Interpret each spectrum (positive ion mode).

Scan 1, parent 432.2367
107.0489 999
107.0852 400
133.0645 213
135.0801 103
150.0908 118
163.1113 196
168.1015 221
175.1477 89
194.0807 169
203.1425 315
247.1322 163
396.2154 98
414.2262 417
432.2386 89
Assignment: Peaks explained: 414.2262 C24H32NO5+, 107.0852 C8H11+, 107.0489 C7H7O+. Likely formula C24H33NO6 ([M+H]+, ion C24H34NO6+). RT = 256 s

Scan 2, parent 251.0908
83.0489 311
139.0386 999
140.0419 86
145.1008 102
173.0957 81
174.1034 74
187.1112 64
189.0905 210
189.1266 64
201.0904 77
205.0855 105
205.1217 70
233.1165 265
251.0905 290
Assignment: Fragment formulas: 139.0386 C7H7O3+, 83.0489 C5H7O+. Likely formula C13H14O5 ([M+H]+, ion C13H15O5+). RT = 251 s

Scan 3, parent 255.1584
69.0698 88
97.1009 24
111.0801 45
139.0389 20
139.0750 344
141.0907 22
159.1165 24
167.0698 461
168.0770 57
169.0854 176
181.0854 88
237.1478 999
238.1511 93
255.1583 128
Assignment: Peaks explained: 237.1478 C14H21O3+, 169.0854 C9H13O3+, 167.0698 C9H11O3+, 139.0750 C8H11O2+. Likely formula C14H22O4 ([M+H]+, ion C14H23O4+). RT = 253 s

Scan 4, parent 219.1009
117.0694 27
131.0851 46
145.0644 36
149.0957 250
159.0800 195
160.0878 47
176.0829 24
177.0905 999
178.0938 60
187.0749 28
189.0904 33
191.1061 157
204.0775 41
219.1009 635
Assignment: Peaks explained: 177.0905 C11H13O2+, 149.0957 C10H13O+. Ion formula C13H15O3+; adduct and structure open. RT = 251 s

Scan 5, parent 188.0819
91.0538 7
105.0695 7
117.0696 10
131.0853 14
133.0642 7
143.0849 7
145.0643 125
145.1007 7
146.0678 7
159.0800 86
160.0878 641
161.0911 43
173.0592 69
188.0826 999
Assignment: Not annotated. RT = 253 s

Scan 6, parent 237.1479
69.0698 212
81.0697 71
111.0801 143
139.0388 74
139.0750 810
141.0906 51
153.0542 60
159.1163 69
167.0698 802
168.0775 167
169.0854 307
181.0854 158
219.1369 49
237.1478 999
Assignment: Peaks explained: 181.0854 C10H13O3+, 169.0854 C9H13O3+, 167.0698 C9H11O3+, 139.0750 C8H11O2+, 111.0801 C7H11O+, 69.0698 C5H9+. Ion formula C14H21O3+; adduct and structure open. Class: Pyrans. RT = 254 s

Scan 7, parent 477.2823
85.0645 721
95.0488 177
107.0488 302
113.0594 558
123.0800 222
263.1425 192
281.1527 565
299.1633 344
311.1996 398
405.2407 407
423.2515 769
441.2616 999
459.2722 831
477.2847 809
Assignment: Fragments: 459.2722 C27H39O6+, 441.2616 C27H37O5+, 423.2515 C27H35O4+, 405.2407 C27H33O3+, 113.0594 C6H9O2+, 85.0645 C5H9O+. Ion formula C27H41O7+; adduct and structure open. RT = 255 s

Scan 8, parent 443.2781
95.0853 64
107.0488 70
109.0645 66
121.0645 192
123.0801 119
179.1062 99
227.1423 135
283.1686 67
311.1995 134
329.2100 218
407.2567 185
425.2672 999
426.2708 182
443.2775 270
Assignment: Peaks explained: 425.2672 C27H37O4+, 407.2567 C27H35O3+, 329.2100 C21H29O3+, 121.0645 C8H9O+. Ion formula C27H39O5+; adduct and structure open. RT = 249 s

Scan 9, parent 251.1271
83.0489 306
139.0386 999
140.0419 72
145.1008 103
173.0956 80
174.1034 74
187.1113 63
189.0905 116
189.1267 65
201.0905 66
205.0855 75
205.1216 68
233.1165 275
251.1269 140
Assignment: Fragments: 233.1165 C14H17O3+, 139.0386 C7H7O3+, 83.0489 C5H7O+. Ion formula C14H19O4+; adduct and structure open. RT = 251 s

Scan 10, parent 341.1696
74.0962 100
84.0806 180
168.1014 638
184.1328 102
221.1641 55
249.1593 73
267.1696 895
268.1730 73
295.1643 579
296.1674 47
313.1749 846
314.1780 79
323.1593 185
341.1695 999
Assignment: Assigned ions: 313.1749 C15H25N2O5+, 295.1643 C15H23N2O4+, 267.1696 C14H23N2O3+, 168.1014 C9H14NO2+. Likely formula C16H24N2O6 ([M+H]+, ion C16H25N2O6+). RT = 251 s

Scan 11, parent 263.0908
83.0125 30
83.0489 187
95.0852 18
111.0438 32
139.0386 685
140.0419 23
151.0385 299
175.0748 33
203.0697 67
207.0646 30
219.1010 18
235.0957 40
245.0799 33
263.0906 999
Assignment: Ion formula C14H15O5+; adduct and structure open. RT = 256 s

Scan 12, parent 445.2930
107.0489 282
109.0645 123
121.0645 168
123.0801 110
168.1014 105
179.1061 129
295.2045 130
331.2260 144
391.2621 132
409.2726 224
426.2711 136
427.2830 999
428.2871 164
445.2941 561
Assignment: Fragment formulas: 427.2830 C27H39O4+, 409.2726 C27H37O3+, 391.2621 C27H35O2+, 331.2260 C21H31O3+, 121.0645 C8H9O+, 107.0489 C7H7O+. Ion formula C27H41O5+; adduct and structure open. RT = 255 s

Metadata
Sample origin: Alternaria
Acquired on: Q Exactive
Material: fungal culture extract
Time: 3 weeks
Method: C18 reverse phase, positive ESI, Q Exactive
Extract: ethyl acetate
Data set: Chemical and Genetic Fungal Diversity
MassIVE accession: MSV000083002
